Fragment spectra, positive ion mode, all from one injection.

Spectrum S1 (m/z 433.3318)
71.0859 999 C5H11+
85.1010 685 C6H13+
57.0701 628 C4H9+
149.0225 427 C8H5O3+
43.0546 242 C3H7+
99.1163 57 C7H15+
415.3549 22
109.0645 21
69.0693 17
83.0850 17
150.0249 15
167.0673 14
72.0890 13
127.1478 13
108.0430 11
ID: The ion is C27H45O4+. Class: Benzene and substituted derivatives.

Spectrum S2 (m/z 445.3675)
139.0746 999 C8H11O2+
57.0703 575 C4H9+
83.0858 568 C6H11+
97.1008 414 C7H13+
69.0698 383 C5H9+
81.0698 374 C6H9+
445.3678 373 precursor
71.0859 331 C5H11+
307.2993 330 C21H39O+ (C8H10O2 lost)
95.0859 327 C7H11+
177.0904 269 C11H13O2+
111.1165 258 C8H15+
163.1474 235 C12H19+
85.1015 217 C6H13+
289.2878 207 C21H37+ (C8H12O3 lost)
193.0849 200 C11H13O3+
165.0899 199 C10H13O2+
165.0540 187 C9H9O3+
109.1007 187 C8H13+
149.1311 170
107.0855 156 C8H11+
123.1168 155 C9H15+
121.1006 142 C9H13+
93.0698 130 C7H9+
135.1159 129 C10H15+
427.3565 110 C29H47O2+ (H2O lost)
417.3701 100 C28H49O2+ (CO lost)
151.0746 99 C9H11O2+
203.1053 95 C13H15O2+
111.0808 95 C7H11O+
55.0546 80 C4H7+
125.1321 80 C9H17+
79.0542 79 C6H7+
221.1172 69 C13H17O3+
137.1318 68 C10H17+
43.0541 57 C3H7+
ID: The ion is C29H49O3+.

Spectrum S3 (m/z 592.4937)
557.4547 999 C36H61O4+ (H2O + NH3 lost)
171.1012 589 C9H15O3+
575.4647 535 C36H63O5+ (NH3 lost)
539.4432 265 C36H59O3+ (2 H2O + NH3 lost)
403.3550 204 C27H47O2+ (C9H19NO3 lost)
387.3600 181 C27H47O+
125.0958 179 C8H13O+
97.1011 147 C7H13+
558.4592 125
521.4319 123 C36H57O2+ (H9NO3 lost)
279.2320 72 C18H31O2+
81.0699 68 C6H9+
576.4688 67
389.3391 42 C26H45O2+
95.0851 39
107.0845 38
431.3500 35
385.3451 33
540.4504 33
153.0895 27
46.0650 24
277.2153 23
431.3773 22
67.0545 22
165.0896 21
511.4508 20
461.3624 20
135.0789 18
121.1008 18
404.3626 17
55.0540 17
295.2244 16
98.1040 16
137.1329 15
303.2339 15
291.2247 15
ID: Ion C36H66NO5+, likely [M+NH4]+ of C36H62O5; structure open.

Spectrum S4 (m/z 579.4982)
185.1163 999 C10H17O3+
561.4842 638 C36H65O4+ (H2O lost)
139.1111 454 C9H15O+
171.1011 208 C9H15O3+
377.3788 194
543.4715 187
69.0702 160 C5H9+
121.1001 156 C9H13+
167.1060 154 C10H15O2+
81.0699 133 C6H9+
97.1009 119 C7H13+
401.3384 109
123.1150 107
95.0852 106 C7H11+
111.1175 101 C8H15+
245.2272 92
149.1321 92 C11H17+
263.2360 91 C18H31O+
83.0859 87 C6H11+
157.1200 83
525.4676 74 C36H61O2+ (3 H2O lost)
281.2478 72 C18H33O2+
149.0972 68
125.0949 62 C8H13O+
419.3521 58 C27H47O3+ (C9H20O2 lost)
137.1312 56 C10H17+
562.4875 53
93.0698 50 C7H9+
279.2281 49
73.0646 45 C4H9O+
139.1438 45
164.9194 44
97.0641 43 C6H9O+
435.3731 43
259.2415 41 C19H31+
175.1467 38
ID: The ion is best explained as C36H67O5+.

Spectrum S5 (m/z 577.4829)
559.4705 999 C36H63O4+ (H2O lost)
541.4601 244 C36H61O3+ (2 H2O lost)
391.3556 150 C26H47O2+ (C10H18O3 lost)
81.0707 136 C6H9+
523.4453 135
560.4741 128
279.2317 125 C18H31O2+
83.0853 117 C6H11+
463.3736 108
137.1311 108
121.1022 99
293.2466 99 C19H33O2+
97.1012 83 C7H13+
405.3737 75
319.2599 72
181.1217 62 C11H17O2+
69.0706 61 C5H9+
171.1019 61 C9H15O3+
95.0858 56 C7H11+
277.2141 55
417.3323 55
71.0855 54 C5H11+
185.1158 53
67.0538 53 C5H7+
159.1164 51 C12H15+
123.1166 49 C9H15+
111.1164 47 C8H15+
107.0863 47
179.1776 46
542.4627 45
415.3531 45
545.4154 45
513.4635 44 C35H61O2+ (CH2O2 + H2O lost)
263.2357 43 C18H31O+
172.1019 41
477.3882 40
ID: The ion is C36H65O5+.

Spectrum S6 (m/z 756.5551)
756.5538 999 precursor
184.0729 936 C5H15NO4P+
86.0964 17
185.0758 14
ID: Ion C42H79NO8P+, likely [M+H]+ of C42H78NO8P; structure open. Class: Glycerophospholipids.

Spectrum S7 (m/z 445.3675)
139.0751 999 C8H11O2+
57.0704 626 C4H9+
83.0859 625 C6H11+
69.0703 424 C5H9+
97.1013 423 C7H13+
71.0859 403 C5H11+
95.0857 348 C7H11+
445.3661 336 precursor
307.2984 331 C21H39O+ (C8H10O2 lost)
111.1168 320 C8H15+
81.0701 316 C6H9+
109.1012 301 C8H13+
165.0907 259 C10H13O2+
165.0538 244 C9H9O3+
163.1474 224 C12H19+
85.1012 207 C6H13+
289.2885 195 C21H37+ (C8H12O3 lost)
177.0908 190 C11H13O2+
149.1317 180 C11H17+
193.0848 178 C11H13O3+
123.1168 137 C9H15+
55.0545 129 C4H7+
135.1162 119 C10H15+
125.1323 115 C9H17+
151.0754 109 C9H11O2+
417.3718 108 C28H49O2+ (CO lost)
107.0854 104 C8H11+
93.0697 94 C7H9+
121.1006 93 C9H13+
427.3568 92 C29H47O2+ (H2O lost)
111.0802 90 C7H11O+
177.1628 90 C13H21+
221.1163 82 C13H17O3+
67.0550 76 C5H7+
203.1052 72 C13H15O2+
137.1316 69 C10H17+
ID: The ion is C29H49O3+.

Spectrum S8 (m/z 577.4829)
559.4711 999 C36H63O4+ (H2O lost)
541.4609 226 C36H61O3+ (2 H2O lost)
391.3580 141
279.2309 134 C18H31O2+
523.4506 121 C36H59O2+ (3 H2O lost)
560.4755 89
293.2473 85 C19H33O2+
265.2157 81 C17H29O2+
463.3761 79 C29H51O4+ (C7H14O lost)
83.0853 79 C6H11+
513.4680 73
445.3651 71 C29H49O3+ (C7H16O2 lost)
277.2143 66 C18H29O2+
405.3692 57
69.0707 57 C5H9+
147.1164 55 C11H15+
319.2599 51
263.2345 51
305.2495 48
123.1170 48 C9H15+
185.1162 45 C10H17O3+
109.1024 44
181.1202 39
81.0700 39
151.1111 38
246.2282 38
99.0804 37
289.2490 37
449.3608 35
429.3726 34
435.3449 34
97.0980 33
127.1111 32
327.2632 32
404.3608 30
443.3906 30
ID: Ion C36H65O5+, likely [M+H]+ of C36H64O5; structure open.

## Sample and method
Sample origin: Homo sapiens
Instrument: 6545 Q-TOF LC/MS
Study: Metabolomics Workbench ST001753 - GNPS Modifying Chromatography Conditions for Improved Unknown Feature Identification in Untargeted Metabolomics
